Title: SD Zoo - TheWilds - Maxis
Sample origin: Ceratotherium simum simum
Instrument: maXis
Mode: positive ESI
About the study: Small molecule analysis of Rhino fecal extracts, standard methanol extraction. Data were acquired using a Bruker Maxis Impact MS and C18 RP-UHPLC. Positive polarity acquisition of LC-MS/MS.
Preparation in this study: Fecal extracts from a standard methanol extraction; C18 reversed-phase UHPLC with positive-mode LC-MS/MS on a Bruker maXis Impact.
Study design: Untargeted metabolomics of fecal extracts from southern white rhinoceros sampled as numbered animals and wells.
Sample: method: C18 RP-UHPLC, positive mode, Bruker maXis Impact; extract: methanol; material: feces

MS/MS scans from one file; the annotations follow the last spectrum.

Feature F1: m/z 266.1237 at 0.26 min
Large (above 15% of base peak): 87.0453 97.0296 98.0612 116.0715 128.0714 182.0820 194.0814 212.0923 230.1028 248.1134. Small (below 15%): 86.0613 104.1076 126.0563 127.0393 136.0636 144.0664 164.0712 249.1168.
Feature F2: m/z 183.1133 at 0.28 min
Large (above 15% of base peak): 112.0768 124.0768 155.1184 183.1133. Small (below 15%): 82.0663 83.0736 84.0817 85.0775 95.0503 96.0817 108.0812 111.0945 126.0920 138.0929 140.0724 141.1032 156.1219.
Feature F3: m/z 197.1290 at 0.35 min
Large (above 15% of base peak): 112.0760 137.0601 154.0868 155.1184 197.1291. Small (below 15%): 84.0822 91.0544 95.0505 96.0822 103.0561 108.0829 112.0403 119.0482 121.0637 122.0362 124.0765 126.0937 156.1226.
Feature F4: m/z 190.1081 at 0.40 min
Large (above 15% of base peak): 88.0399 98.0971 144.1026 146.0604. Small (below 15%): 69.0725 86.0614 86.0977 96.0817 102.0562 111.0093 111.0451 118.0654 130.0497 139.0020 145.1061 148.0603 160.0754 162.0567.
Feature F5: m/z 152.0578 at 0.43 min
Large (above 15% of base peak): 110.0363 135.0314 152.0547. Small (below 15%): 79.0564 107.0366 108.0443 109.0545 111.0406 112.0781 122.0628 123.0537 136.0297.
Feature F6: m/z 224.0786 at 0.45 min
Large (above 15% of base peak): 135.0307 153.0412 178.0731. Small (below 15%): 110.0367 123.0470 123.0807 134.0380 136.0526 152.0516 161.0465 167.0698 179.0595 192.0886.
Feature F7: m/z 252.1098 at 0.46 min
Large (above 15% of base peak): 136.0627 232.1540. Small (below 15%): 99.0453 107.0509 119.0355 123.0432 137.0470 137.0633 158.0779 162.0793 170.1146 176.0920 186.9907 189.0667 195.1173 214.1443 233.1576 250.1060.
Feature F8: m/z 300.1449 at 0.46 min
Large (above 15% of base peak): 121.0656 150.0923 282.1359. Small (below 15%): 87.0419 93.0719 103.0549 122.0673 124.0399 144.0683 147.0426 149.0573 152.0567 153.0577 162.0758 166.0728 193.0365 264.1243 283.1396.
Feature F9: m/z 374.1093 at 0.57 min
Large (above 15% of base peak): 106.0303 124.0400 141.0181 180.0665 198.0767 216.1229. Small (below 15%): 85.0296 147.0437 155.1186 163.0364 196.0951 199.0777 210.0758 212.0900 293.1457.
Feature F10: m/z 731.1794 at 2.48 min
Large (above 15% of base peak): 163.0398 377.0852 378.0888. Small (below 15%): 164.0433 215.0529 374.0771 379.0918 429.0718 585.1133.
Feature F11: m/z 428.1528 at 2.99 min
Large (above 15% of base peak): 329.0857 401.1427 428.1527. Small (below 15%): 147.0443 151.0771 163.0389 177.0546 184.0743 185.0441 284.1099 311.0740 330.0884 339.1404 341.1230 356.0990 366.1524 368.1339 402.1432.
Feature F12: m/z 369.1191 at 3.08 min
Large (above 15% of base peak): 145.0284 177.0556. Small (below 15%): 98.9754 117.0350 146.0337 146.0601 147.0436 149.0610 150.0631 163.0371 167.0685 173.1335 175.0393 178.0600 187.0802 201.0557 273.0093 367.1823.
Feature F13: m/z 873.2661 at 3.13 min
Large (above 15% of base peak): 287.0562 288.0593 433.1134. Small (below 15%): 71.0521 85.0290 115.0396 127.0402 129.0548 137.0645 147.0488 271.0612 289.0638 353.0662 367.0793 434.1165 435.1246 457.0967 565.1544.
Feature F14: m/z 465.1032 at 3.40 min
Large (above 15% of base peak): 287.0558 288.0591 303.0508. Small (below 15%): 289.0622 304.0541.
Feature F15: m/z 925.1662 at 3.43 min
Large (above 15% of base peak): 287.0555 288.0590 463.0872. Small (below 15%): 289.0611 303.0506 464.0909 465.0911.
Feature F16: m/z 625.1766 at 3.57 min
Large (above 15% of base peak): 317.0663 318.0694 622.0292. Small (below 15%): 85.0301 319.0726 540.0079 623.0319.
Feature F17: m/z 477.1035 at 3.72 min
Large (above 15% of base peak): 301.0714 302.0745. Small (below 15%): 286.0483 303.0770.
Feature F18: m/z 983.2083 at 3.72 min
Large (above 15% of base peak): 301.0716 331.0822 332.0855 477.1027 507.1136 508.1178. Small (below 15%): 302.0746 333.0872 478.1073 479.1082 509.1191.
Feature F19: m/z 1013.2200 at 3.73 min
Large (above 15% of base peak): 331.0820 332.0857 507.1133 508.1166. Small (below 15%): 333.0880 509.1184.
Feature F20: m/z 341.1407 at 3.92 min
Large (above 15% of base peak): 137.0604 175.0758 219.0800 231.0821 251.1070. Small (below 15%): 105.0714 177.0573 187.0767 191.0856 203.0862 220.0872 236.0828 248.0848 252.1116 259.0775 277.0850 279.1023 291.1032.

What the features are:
F1 (266.1237): Composition C10H20NO7+; not identified further. Class: Carboxylic acids and derivatives. Estimated probability 1.00.
Assigned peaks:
m/z 86.0613 C4H8NO+
m/z 87.0453 C4H7O2+
m/z 97.0296 C5H5O2+
m/z 98.0612 C5H8NO+
m/z 104.1076 C5H14NO+
m/z 116.0715 C5H10NO2+
m/z 126.0563 C6H8NO2+
m/z 127.0393 C6H7O3+
m/z 128.0714 C6H10NO2+
m/z 144.0664 C6H10NO3+
m/z 164.0712 C9H10NO2+
m/z 182.0820 C9H12NO3+ (CH8O4 lost)
m/z 194.0814 C10H12NO3+ (H8O4 lost)
m/z 212.0923 C10H14NO4+ (3 H2O lost)
m/z 230.1028 C10H16NO5+ (2 H2O lost)
m/z 248.1134 C10H18NO6+ (H2O lost)
F2 (183.1133): Ion C9H15N2O2+, likely [M+H]+ of C9H14N2O2; structure open. Estimated probability 0.88.
Structure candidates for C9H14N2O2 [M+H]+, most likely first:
N-Formylloline, CN(C=O)C1C2CN3CCC(O2)C13 (0.10)
something else (0.90)
Assigned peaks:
m/z 112.0768 C6H10NO+ (C3H5NO lost)
m/z 124.0768 C7H10NO+ (C2H5NO lost)
m/z 126.0920 C7H12NO+ (C2H3NO lost)
m/z 155.1184 C8H15N2O+ (CO lost)
m/z 183.1133 C9H15N2O2+ precursor
F3 (197.1290): Composition C10H17N2O2+; not identified further. Estimated probability 0.98.
Structure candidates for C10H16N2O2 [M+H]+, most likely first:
N-Acetylloline, CC(=O)N(C)C1C2CN3CCC(O2)C13 (0.21)
CC(=O)N1CC2CN3CCCC(O2)C31 (0.08)
something else (0.71)
Assigned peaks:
m/z 84.0822 C5H10N+
m/z 91.0544 C7H7+
m/z 96.0822 C6H10N+
m/z 112.0403 C5H6NO2+ (C5H11N lost)
m/z 112.0760 C6H10NO+ (C4H7NO lost)
m/z 124.0765 C7H10NO+ (C3H7NO lost)
m/z 137.0601 C8H9O2+ (C2H8N2 lost)
m/z 154.0868 C8H12NO2+ (C2H5N lost)
m/z 155.1184 C8H15N2O+ (C2H2O lost)
m/z 197.1291 C10H17N2O2+ precursor
F4 (190.1081): Composition C8H16NO4+; not identified further. Class: Carboxylic acids and derivatives. Estimated probability 1.00.
Assigned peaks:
m/z 86.0614 C4H8NO+
m/z 86.0977 C5H12N+
m/z 88.0399 C3H6NO2+
m/z 96.0817 C6H10N+ (C2H6O4 lost)
m/z 98.0971 C6H12N+ (C2H4O4 lost)
m/z 102.0562 C4H8NO2+ (C4H8O2 lost)
m/z 111.0451 C6H7O2+ (C2H9NO2 lost)
m/z 118.0654 C8H8N+ (H8O4 lost)
m/z 144.1026 C7H14NO2+ (CH2O2 lost)
F5 (152.0578): Composition C5H6N5O+; not identified further.
Assigned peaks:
m/z 107.0366 C4H3N4+ (CH3NO lost)
m/z 110.0363 C4H4N3O+ (CH2N2 lost)
m/z 135.0314 C5H3N4O+ (NH3 lost)
F6 (224.0786): Ion C8H10N5O3+, likely [M+H]+ of C8H9N5O3; structure open. Class: Carboxylic acids and derivatives. Estimated probability 0.99.
Structure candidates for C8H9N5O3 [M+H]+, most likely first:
2-[(6-oxo-1,7-dihydropurin-2-yl)amino]propanoic acid, CC(Nc1nc2nc[nH]c2c(=O)[nH]1)C(=O)O (0.47)
N2-Carboxyethyl-guanine, O=C(O)CCNc1nc2nc[nH]c2c(=O)[nH]1 (0.08)
something else (0.45)
Assigned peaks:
m/z 135.0307 C5H3N4O+ (C3H7NO2 lost)
m/z 153.0412 C5H5N4O2+ (C3H5NO lost)
m/z 161.0465 C7H5N4O+ (CH5NO2 lost)
m/z 178.0731 C7H8N5O+ (CH2O2 lost)
F7 (252.1098): Ion C10H14N5O3+, likely [M+H]+ of C10H13N5O3; structure open. Estimated probability 0.90.
Structure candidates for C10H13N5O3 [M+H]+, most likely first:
cordycepin, Nc1ncnc2c1ncn2C1OC(CO)CC1O (0.11)
5'-deoxyadenosine, CC1OC(n2cnc3c(N)ncnc32)C(O)C1O (0.05)
Deoxyadenosine, Nc1ncnc2c1ncn2C1CC(O)C(CO)O1 (0.03)
something else (0.81)
Assigned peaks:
m/z 119.0355 C5H3N4+
m/z 136.0627 C5H6N5+
m/z 137.0470 C5H5N4O+
m/z 162.0793 C7H8N5+ (C3H6O3 lost)
F8 (300.1449): Ion C14H22NO6+, likely [M+H]+ of C14H21NO6; structure open.
Assigned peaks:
m/z 103.0549 C8H7+
m/z 121.0656 C8H9O+
m/z 124.0399 C6H6NO2+
m/z 150.0923 C9H12NO+
m/z 152.0567 C4H10NO5+
m/z 166.0728 C5H12NO5+
m/z 264.1243 C14H18NO4+ (2 H2O lost)
m/z 282.1359 C14H20NO5+ (H2O lost)
F9 (374.1093): Ion C15H20NO10+, likely [M+H]+ of C15H19NO10; structure open. Class: Organooxygen compounds. Estimated probability 0.94.
Structure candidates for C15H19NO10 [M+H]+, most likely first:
O=C(OCC(O)COC1OC(C(=O)O)C(O)C(O)C1O)c1cccnc1 (in silico) (0.15)
O=C(OCC(CO)OC1OC(C(=O)O)C(O)C(O)C1O)c1cccnc1 (in silico) (0.06)
something else (0.79)
Assigned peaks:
m/z 85.0296 C4H5O2+
m/z 106.0303 C6H4NO+
m/z 124.0400 C6H6NO2+
m/z 180.0665 C9H10NO3+
m/z 198.0767 C9H12NO4+
F10 (731.1794): Composition C32H36NaO18+; not identified further. Class: Organooxygen compounds. Estimated probability 1.00.
Assigned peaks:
m/z 163.0398 C9H7O3+
F11 (428.1528): Ion C17H27NNaO10+, likely [M+Na]+ of C17H27NO10; structure open. Estimated probability 0.96.
Structure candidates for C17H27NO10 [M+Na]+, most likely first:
CC(C)C(C#N)OC1OC(COC(=O)CC(C)(O)CC(=O)O)C(O)C(O)C1O (in silico) (0.09)
CCC(C)(C#N)OC1OC(COC(=O)CC(C)(O)CC(=O)O)C(O)C(O)C1O (in silico) (0.09)
something else (0.82)
Assigned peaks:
m/z 147.0443 C9H7O2+
m/z 151.0771 C9H11O2+
m/z 184.0743 C10H11NNaO+
m/z 185.0441 C6H10NaO5+
m/z 311.0740 C12H16NaO8+
m/z 329.0857 C12H18NaO9+ (C5H9NO lost)
m/z 341.1230 C14H22NaO8+ (C3H5NO2 lost)
m/z 368.1339 C15H23NNaO8+ (C2H4O2 lost)
m/z 401.1427 C16H26NaO10+ (HCN lost)
m/z 428.1527 C17H27NNaO10+ precursor
F12 (369.1191): 3-O-Feruloylquinic acid, COc1cc(C=CC(=O)OC2CC(O)(C(=O)O)CC(O)C2O)ccc1O or a close isomer (C17H20O9, [M+H]+). Class: Organooxygen compounds.
Structure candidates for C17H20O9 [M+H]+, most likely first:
3-O-Feruloylquinic acid, COc1cc(C=CC(=O)OC2CC(O)(C(=O)O)CC(O)C2O)ccc1O (0.33)
COc1ccc(C=CC(=O)OC2CC(O)(C(=O)O)CC(O)C2O)cc1O (0.08)
4-Feruloylquinic acid, COc1cc(C=CC(=O)OC2C(O)CC(O)(C(=O)O)CC2O)ccc1O (0.04)
something else (0.55)
Assigned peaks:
m/z 117.0350 C8H5O+
m/z 145.0284 C9H5O2+
m/z 149.0610 C9H9O2+
m/z 175.0393 C10H7O3+
m/z 177.0556 C10H9O3+
F13 (873.2661): Composition C38H49O23+; not identified further. Class: Flavonoids. Estimated probability 1.00.
Assigned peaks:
m/z 127.0402 C6H7O3+
m/z 129.0548 C6H9O3+
m/z 287.0562 C15H11O6+
m/z 353.0662 C19H13O7+
m/z 433.1134 C21H21O10+
m/z 435.1246 C28H19O5+
F14 (465.1032): Composition C21H21O12+; not identified further. Class: Flavonoids.
Assigned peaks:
m/z 287.0558 C15H11O6+
m/z 303.0508 C15H11O7+
F15 (925.1662): Composition C42H37O24+; not identified further. Class: Flavonoids. Estimated probability 0.98.
Assigned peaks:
m/z 287.0555 C15H11O6+
m/z 303.0506 C15H11O7+
F16 (625.1766): Level 2: isorhamnetin-3-O-rutinoside | C28H32O16 | [M+H]+ | c12c(O)cc(O)cc1oc(-c1ccc(O)c(OC)c1)c(OC1OC(COC3OC(C)C(O)C(O)C3O)C(O)C(O)C1O)c2=O Ambiguous: Isorhamnetin 3-O-neohesperidoside (COc1cc(-c2oc3cc(O)cc(O)c3c(=O)c2OC2OC(CO)C(O)C(O)C2OC2OC(C)C(O)C(O)C2O)ccc1O) fits too. Class: Phenylpropanoids and polyketides > Flavonoids.
Assigned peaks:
m/z 317.0663 C16H13O7+
F17 (477.1035): Composition C22H21O12+; not identified further. Class: Flavonoids. Estimated probability 1.00.
Assigned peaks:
m/z 286.0483 C15H10O6+•
m/z 301.0714 C16H13O6+
F18 (983.2083): No annotation.
F19 (1013.2200): Composition C46H45O26+; not identified further.
Assigned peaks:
m/z 331.0820 C17H15O7+
m/z 507.1133 C30H19O8+
F20 (341.1407): Composition C20H21O5+; not identified further. Estimated probability 1.00.
Structure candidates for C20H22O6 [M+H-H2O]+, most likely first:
Dehydrodiconiferyl alcohol, COc1cc(C2Oc3c(OC)cc(C=CCO)cc3C2CO)ccc1O (0.09)
COc1cc(C2Oc3cc(C=CCO)cc(OC)c3C2CO)ccc1O (0.03)
something else (0.88)
Assigned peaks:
m/z 105.0714 C8H9+
m/z 137.0604 C8H9O2+
m/z 175.0758 C11H11O2+
m/z 187.0767 C12H11O2+
m/z 191.0856 C15H11+
m/z 203.0862 C16H11+
m/z 231.0821 C17H11O+
m/z 248.0848 C17H12O2+•
m/z 251.1070 C17H15O2+ (C3H6O3 lost)
m/z 259.0775 C18H11O2+ (C2H10O3 lost)
m/z 279.1023 C18H15O3+ (C2H6O2 lost)
m/z 291.1032 C19H15O3+ (CH6O2 lost)
